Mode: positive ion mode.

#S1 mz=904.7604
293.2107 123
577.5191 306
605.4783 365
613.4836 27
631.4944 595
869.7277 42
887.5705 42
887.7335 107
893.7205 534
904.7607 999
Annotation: Ion formula probably C55H102NO8+. Retention 9.0 min.
Peaks:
  293.2107 C18H29O3+
  577.5191 C37H69O4+
  605.4783 C37H65O6+
  631.4944 C39H67O6+
  869.7277 C55H97O7+
  887.7335 C55H99O8+
  904.7607 C55H102NO8+ precursor

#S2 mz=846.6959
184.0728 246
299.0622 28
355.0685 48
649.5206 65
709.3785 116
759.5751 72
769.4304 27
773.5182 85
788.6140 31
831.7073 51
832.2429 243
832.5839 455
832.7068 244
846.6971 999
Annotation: Lipid: PC 40:0 (C48H96NO8P, [M+H]+). Only the total of carbons and double bonds is known. Retention 9.1 min.
Peaks:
  184.0728 C5H15NO4P+
  649.5206 C36H74O7P+
  788.6140 C44H87NO8P+
  846.6971 C48H97NO8P+ precursor

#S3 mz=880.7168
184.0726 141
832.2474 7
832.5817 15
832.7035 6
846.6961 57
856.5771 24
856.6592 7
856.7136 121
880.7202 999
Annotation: ether phosphatidylcholine; PC O-44:4; C52H98NO7P; [M+H]+. Retention 9.1 min.
Peaks:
  184.0726 C5H15NO4P+
  880.7202 C52H99NO7P+ precursor

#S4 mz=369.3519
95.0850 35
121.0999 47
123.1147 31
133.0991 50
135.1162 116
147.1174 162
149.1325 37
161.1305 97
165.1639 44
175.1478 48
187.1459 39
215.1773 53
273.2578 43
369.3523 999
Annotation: Ion formula C27H45+; adduct and structure open. Estimated probability 1.00. Retention 9.2 min.
Chance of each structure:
  CC(C)CCCC(C)C1CCC2C3C=CC4=CCCCC4(C)C3CCC12C as [M+H]+ 0.12
  9,10-seco-5,7,10(19)-cholestatriene, C=C1CCCCC1=CC=C1CCCC2(C)C1CCC2C(C)CCCC(C)C as [M+H]+ 0.07
  CC(C)C(C)CCCC1CCC2C3CC=C4CC(O)CCC4(C)C3CCC12C as [M+H-H2O]+ 0.05
  Allocholesterol, CC(C)CCCC(C)C1CCC2C3CCC4=CC(O)CCC4(C)C3CCC12C as [M+H-H2O]+ 0.05
  none of these 0.71
Peaks:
  95.0850 C7H11+
  121.0999 C9H13+
  135.1162 C10H15+
  147.1174 C11H15+
  149.1325 C11H17+
  165.1639 C12H21+
  175.1478 C13H19+
  215.1773 C16H23+
  273.2578 C20H33+
  369.3523 C27H45+ precursor

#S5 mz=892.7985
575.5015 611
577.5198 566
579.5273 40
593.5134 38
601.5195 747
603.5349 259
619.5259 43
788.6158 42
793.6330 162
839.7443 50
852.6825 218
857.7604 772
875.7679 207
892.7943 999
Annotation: Likely formula C55H102O7 ([M+NH4]+, ion C55H106NO7+). Estimated probability 0.98. Retention 9.5 min.
Peaks:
  575.5015 C37H67O4+
  577.5198 C37H69O4+
  593.5134 C37H69O5+
  603.5349 C39H71O4+
  619.5259 C39H71O5+
  839.7443 C55H99O5+
  857.7604 C55H101O6+
  875.7679 C55H103O7+
  892.7943 C55H106NO7+ precursor

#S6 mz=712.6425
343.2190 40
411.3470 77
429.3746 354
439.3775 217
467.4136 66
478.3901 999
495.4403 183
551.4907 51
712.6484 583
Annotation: triacylglycerol; TG 40:0; C43H82O6; [M+NH4]+. Retention 9.6 min.
Peaks:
  411.3470 C25H47O4+
  439.3775 C27H51O4+
  467.4136 C29H55O4+
  495.4403 C31H59O4+
  712.6484 C43H86NO6+ precursor

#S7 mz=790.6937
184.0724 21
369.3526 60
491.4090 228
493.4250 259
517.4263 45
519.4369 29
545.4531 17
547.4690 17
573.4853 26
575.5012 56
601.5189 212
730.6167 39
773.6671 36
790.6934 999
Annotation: [M+NH4]+ of TG 46:3, C49H88O6 (rule-based lipid annotation). Retention 9.7 min.
Peaks:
  369.3526 C27H45+
  491.4090 C31H55O4+
  493.4250 C31H57O4+
  517.4263 C33H57O4+
  519.4369 C33H59O4+
  545.4531 C35H61O4+
  547.4690 C35H63O4+
  573.4853 C37H65O4+
  575.5012 C37H67O4+
  601.5189 C39H69O4+
  773.6671 C49H89O6+
  790.6934 C49H92NO6+ precursor

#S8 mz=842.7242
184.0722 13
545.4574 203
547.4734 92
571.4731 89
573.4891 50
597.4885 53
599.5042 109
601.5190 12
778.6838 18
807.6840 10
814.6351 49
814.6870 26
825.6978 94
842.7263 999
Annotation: Level 3: TG 50:5 | C53H92O6 | [M+NH4]+. Only the total of carbons and double bonds is known. Retention 9.8 min.
Peaks:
  545.4574 C35H61O4+
  547.4734 C35H63O4+
  571.4731 C37H63O4+
  573.4891 C37H65O4+
  597.4885 C39H65O4+
  599.5042 C39H67O4+
  601.5190 C39H69O4+
  807.6840 C53H91O5+
  814.6870 C51H92NO6+
  825.6978 C53H93O6+
  842.7263 C53H96NO6+ precursor

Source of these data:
Sample origin: Mus musculus
Material: plasma
Time: 10 months
Treatment: maternal Western high-fat diet, no BPA
Data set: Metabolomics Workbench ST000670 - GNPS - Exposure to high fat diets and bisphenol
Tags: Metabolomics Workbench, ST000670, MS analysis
